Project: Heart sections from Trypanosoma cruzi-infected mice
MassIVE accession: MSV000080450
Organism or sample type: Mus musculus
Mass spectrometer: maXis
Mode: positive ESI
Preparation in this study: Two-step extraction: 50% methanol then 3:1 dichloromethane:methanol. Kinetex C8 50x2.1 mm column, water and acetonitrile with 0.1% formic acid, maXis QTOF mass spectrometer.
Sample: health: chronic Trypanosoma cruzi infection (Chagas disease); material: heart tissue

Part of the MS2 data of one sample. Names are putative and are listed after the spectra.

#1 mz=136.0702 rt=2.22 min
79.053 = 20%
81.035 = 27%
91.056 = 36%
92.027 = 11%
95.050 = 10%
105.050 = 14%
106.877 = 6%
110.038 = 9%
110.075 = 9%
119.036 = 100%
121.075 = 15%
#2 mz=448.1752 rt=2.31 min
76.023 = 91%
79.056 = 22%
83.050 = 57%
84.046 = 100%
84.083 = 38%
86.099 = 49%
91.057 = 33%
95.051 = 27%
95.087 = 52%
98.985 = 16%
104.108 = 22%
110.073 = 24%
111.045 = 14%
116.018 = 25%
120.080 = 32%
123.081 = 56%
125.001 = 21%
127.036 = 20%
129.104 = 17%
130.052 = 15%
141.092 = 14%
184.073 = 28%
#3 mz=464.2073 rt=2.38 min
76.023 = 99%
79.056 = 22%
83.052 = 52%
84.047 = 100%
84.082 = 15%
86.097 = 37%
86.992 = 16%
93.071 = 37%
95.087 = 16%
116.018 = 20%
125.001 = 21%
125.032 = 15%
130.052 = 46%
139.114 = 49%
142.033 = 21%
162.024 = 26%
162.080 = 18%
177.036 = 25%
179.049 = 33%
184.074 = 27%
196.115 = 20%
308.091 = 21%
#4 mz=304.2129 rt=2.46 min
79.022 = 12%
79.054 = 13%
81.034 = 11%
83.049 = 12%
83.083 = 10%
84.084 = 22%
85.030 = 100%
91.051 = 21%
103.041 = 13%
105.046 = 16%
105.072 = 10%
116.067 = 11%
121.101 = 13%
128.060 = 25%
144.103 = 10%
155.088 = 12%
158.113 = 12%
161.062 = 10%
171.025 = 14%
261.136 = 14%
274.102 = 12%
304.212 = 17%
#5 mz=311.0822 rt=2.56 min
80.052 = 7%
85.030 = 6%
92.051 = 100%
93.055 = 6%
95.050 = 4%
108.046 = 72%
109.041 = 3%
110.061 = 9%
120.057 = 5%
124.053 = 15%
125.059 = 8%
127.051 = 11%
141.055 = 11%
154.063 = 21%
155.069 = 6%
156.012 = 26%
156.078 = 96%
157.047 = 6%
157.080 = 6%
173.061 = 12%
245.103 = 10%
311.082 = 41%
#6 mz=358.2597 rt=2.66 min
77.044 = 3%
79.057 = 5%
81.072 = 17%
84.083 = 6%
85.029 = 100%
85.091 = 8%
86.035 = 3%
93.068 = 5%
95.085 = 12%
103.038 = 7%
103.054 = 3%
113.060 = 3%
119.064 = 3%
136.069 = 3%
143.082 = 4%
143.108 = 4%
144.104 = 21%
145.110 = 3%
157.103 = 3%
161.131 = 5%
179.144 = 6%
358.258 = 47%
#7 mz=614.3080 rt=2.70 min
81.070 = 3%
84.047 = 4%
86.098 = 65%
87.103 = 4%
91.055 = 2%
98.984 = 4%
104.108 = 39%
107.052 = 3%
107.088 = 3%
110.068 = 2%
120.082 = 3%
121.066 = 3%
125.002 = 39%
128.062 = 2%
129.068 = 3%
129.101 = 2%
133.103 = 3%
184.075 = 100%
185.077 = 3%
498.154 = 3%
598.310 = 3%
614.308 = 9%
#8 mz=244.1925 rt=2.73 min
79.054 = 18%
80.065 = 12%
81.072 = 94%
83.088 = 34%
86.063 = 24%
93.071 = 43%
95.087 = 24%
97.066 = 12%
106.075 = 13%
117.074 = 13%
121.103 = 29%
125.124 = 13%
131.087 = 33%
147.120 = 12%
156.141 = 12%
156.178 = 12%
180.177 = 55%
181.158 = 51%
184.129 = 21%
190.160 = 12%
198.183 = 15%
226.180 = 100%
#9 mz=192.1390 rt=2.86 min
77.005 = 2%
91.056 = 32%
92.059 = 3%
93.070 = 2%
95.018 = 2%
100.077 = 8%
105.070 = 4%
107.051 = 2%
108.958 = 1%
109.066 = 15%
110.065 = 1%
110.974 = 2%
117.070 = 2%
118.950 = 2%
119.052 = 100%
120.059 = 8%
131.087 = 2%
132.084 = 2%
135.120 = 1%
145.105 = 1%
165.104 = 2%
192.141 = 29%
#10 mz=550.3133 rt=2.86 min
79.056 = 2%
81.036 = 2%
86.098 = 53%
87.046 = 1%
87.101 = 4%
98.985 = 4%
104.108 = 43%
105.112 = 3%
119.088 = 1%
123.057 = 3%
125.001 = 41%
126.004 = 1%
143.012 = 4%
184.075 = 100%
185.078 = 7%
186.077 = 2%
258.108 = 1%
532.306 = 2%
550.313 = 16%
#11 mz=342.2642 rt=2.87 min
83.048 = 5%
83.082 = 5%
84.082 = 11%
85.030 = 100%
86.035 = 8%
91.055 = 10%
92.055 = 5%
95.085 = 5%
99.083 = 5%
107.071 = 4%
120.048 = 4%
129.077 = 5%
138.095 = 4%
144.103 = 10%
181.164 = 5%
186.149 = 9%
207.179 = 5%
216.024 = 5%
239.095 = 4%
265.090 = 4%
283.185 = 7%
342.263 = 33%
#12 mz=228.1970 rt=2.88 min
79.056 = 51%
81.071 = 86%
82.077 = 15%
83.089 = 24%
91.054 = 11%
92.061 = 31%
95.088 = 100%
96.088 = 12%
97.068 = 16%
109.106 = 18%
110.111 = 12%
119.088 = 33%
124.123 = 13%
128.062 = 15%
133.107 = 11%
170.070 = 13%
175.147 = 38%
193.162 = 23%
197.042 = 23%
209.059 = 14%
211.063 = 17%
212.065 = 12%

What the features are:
1 (136.0702): No annotation.
2 (448.1752): Composition C18H30N3O8S+; not identified further.
Peak formulas, by exact mass: 184.073: C7H10N3O3+; 141.092: C8H13O2+; 130.052: C5H8NO3+; 129.104: C6H13N2O+; 123.081: C8H11O+; 120.080: C8H10N+; 116.018: C4H6NOS+; 111.045: C6H7O2+; 110.073: C5H8N3+; 104.108: C5H14NO+; 95.087: C7H11+; 95.051: C6H7O+; 86.099: C5H12N+; 84.083: C5H10N+; 84.046: C4H6NO+; 83.050: C5H7O+; 79.056: C6H7+; 76.023: C2H6NS+
3 (464.2073): C19H34N3O8S+; most likely C19H33N3O8S as [M+H]+. No structure assigned.
Peak formulas, by exact mass: 308.091: C10H18N3O6S+; 184.074: C7H10N3O3+; 162.024: C5H8NO3S+; 142.033: C6H8NOS+; 139.114: C9H15O+; 130.052: C5H8NO3+; 116.018: C4H6NOS+; 95.087: C7H11+; 93.071: C7H9+; 86.992: C3H3OS+; 86.097: C5H12N+; 84.082: C5H10N+; 84.047: C4H6NO+; 79.056: C6H7+; 76.023: C2H6NS+
Possible structures for C19H33N3O8S [M+H]+ (probability): GSHNA, CCCCCC1OC(O)CC1SCC(NC(=O)CCC(N)C(=O)O)C(=O)NCC(=O)O, p=0.30; 4-hydroxynonenal glutathione, CCCCCC(O)C(CC=O)SCC(NC(=O)CCC(N)C(=O)O)C(=O)NCC(=O)O, p=0.21; none of these, p=0.49
4 (304.2129): Lipid: CAR 8:0;O (C15H29NO5, [M+H]+).
Peak formulas, by exact mass: 304.212: C15H30NO5+ (precursor); 161.062: C10H9O2+; 155.088: C12H11+; 144.103: C7H14NO2+; 121.101: C9H13+; 105.072: C8H9+; 103.041: C4H7O3+; 85.030: C4H5O2+; 83.049: C5H7O+; 81.034: C5H5O+; 79.054: C6H7+
5 (311.0822): Neutral formula C12H14N4O4S ([M+H]+); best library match Sulfadimethoxine, SMILES COc1cc(NS(=O)(=O)c2ccc(N)cc2)nc(OC)n1.
Peak formulas, by exact mass: 311.082: C12H15N4O4S+ (precursor); 156.078: C6H10N3O2+; 156.012: C6H6NO2S+; 154.063: C6H8N3O2+; 141.055: C7H9O3+; 127.051: C5H7N2O2+; 124.053: C5H6N3O+; 108.046: C6H6NO+; 92.051: C6H6N+; 80.052: C5H6N+
6 (358.2597): Lipid: CAR 12:1;O (C19H35NO5, [M+H]+).
Peak formulas, by exact mass: 179.144: C12H19O+; 144.104: C7H14NO2+; 103.038: C4H7O3+; 95.085: C7H11+; 85.029: C4H5O2+; 84.083: C5H10N+; 81.072: C6H9+; 79.057: C6H7+
7 (614.3080): Composition C28H50NNaO10P+; not identified further. This ion alone may not settle the call.
Peak formulas, by exact mass: 614.308: C28H50NNaO10P+ (precursor); 104.108: C5H14NO+; 86.098: C5H12N+
8 (244.1925): C13H26NO3+; most likely C13H25NO3 as [M+H]+. No structure assigned.
Peak formulas, by exact mass: 226.180: C13H24NO2+ loss of H2O; 190.160: C13H20N+ loss of 3 H2O; 180.177: C12H22N+ loss of CH2O2 + H2O; 156.178: C10H22N+ loss of C3H4O3; 156.141: C9H18NO+ loss of C4H8O2; 147.120: C11H15+ loss of C2H11NO3; 131.087: C10H11+; 121.103: C9H13+; 97.066: C6H9O+; 95.087: C7H11+; 93.071: C7H9+; 86.063: C4H8NO+; 83.088: C6H11+; 81.072: C6H9+; 79.054: C6H7+
Possible structures for C13H25NO3 [M+H]+ (probability): N-Undecanoylglycine, CCCCCCCCCCC(=O)NCC(=O)O, p=0.15; none of these, p=0.85
9 (192.1390): Composition C12H18NO+; not identified further.
Peak formulas, by exact mass: 192.141: C12H18NO+ (precursor); 119.052: C8H7O+ loss of C4H11N; 109.066: C7H9O+ loss of C5H9N; 100.077: C5H10NO+ loss of C7H8; 91.056: C7H7+
10 (550.3133): Composition C26H49NO9P+; not identified further.
Peak formulas, by exact mass: 184.075: C5H15NO4P+; 125.001: C2H6O4P+; 104.108: C5H14NO+; 98.985: H4O4P+; 86.098: C5H12N+
11 (342.2642): Composition C19H36NO4+; not identified further. Class: Fatty Acyls.
Peak formulas, by exact mass: 207.179: C14H23O+; 186.149: C10H20NO2+; 144.103: C7H14NO2+; 107.071: C4H11O3+; 99.083: C6H11O+; 95.085: C7H11+; 91.055: C7H7+; 85.030: C4H5O2+; 84.082: C5H10N+
12 (228.1970): Composition C13H26NO2+; not identified further.
Peak formulas, by exact mass: 193.162: C13H21O+ loss of H2O + NH3; 119.088: C9H11+; 95.088: C7H11+; 91.054: C7H7+; 81.071: C6H9+; 79.056: C6H7+
